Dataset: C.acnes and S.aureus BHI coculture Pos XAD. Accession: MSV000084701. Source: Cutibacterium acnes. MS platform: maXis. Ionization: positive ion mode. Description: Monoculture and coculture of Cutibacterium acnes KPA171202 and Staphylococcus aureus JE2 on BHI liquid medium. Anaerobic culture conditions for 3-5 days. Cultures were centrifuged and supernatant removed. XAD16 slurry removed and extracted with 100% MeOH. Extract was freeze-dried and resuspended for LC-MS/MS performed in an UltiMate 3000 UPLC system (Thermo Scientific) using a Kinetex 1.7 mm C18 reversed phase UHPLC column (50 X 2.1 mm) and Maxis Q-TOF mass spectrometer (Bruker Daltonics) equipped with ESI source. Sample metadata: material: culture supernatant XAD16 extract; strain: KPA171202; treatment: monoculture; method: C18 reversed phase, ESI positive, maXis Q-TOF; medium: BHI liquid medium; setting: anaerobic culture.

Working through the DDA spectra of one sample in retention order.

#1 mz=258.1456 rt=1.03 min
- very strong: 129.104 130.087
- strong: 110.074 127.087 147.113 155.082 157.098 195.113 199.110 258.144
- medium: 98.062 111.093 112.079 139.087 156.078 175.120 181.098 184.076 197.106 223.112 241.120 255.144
The ion is C11H20N3O4+. Class: Carboxylic acids and derivatives. Estimated probability 0.91.
Peak assignments: 111.093 C6H11N2+; 127.087 C6H11N2O+; 129.104 C6H13N2O+; 130.087 C6H12NO2+; 139.087 C7H11N2O+; 147.113 C6H15N2O2+; 155.082 C7H11N2O2+; 157.098 C7H13N2O2+; 181.098 C9H13N2O2+ loss of C2H7NO2; 195.113 C10H15N2O2+ loss of CH5NO2; 197.106 C10H15NO3+•; 241.120 C11H17N2O4+ loss of NH3; 258.144 precursor
Structure candidates for C11H19N3O4 [M+H]+, most likely first: PyroGlu-Lys, NCCCCC(NC(=O)C1CCC(=O)N1)C(=O)O 23%; something else 77%

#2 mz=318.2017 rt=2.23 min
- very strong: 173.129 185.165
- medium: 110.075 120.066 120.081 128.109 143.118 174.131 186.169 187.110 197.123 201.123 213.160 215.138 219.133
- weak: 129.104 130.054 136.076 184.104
C14H28N3O5+; most likely C14H27N3O5 as [M+H]+. No structure assigned. Estimated probability 0.95.
Peak assignments: 120.066 C4H10NO3+; 120.081 C8H10N+; 128.109 C7H14NO+; 129.104 C6H13N2O+; 136.076 C8H10NO+; 143.118 C7H15N2O+; 173.129 C8H17N2O2+; 185.165 C10H21N2O+; 201.123 C9H17N2O3+; 213.160 C11H21N2O2+

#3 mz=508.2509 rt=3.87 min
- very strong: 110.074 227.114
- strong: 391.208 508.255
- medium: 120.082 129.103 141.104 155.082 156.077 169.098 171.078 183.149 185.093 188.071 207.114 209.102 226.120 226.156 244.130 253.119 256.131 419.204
The ion is C22H34N7O7+. Estimated probability 0.93.
Peak assignments: 120.082 C8H10N+; 129.103 C6H13N2O+; 155.082 C7H11N2O2+; 156.077 C6H10N3O2+; 169.098 C8H13N2O2+; 171.078 C7H11N2O3+; 183.149 C10H19N2O+; 185.093 C8H13N2O3+; 188.071 C11H10NO2+; 207.114 C11H15N2O2+; 209.102 C8H17O6+; 226.120 C10H16N3O3+; 226.156 C11H20N3O2+; 419.204 C19H27N6O5+ loss of C3H7NO2; 508.255 precursor

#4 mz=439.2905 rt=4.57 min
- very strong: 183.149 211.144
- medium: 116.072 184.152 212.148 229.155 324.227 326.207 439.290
C22H39N4O5+; most likely C22H38N4O5 as [M+H]+. No structure assigned. Class: Polypeptides. Estimated probability 0.97.
Peak assignments: 183.149 C10H19N2O+; 211.144 C11H19N2O2+; 229.155 C11H21N2O3+; 324.227 C17H30N3O3+; 326.207 C16H28N3O4+; 439.290 precursor
Structure candidates for C22H38N4O5 [M+H]+, most likely first: CC(C)CC(N)C(=O)N1CCCC1C(=O)NC(CC(C)C)C(=O)N1CCCC1C(=O)O (in silico) 7%; CCC(C)C(N)C(=O)N1CCCC1C(=O)NC(CC(C)C)C(=O)N1CCCC1C(=O)O (in silico) 4%; CCC(C)C(NC(=O)C1CCCN1C(=O)C(N)CC(C)C)C(=O)N1CCCC1C(=O)O (in silico) 3%; something else 86%
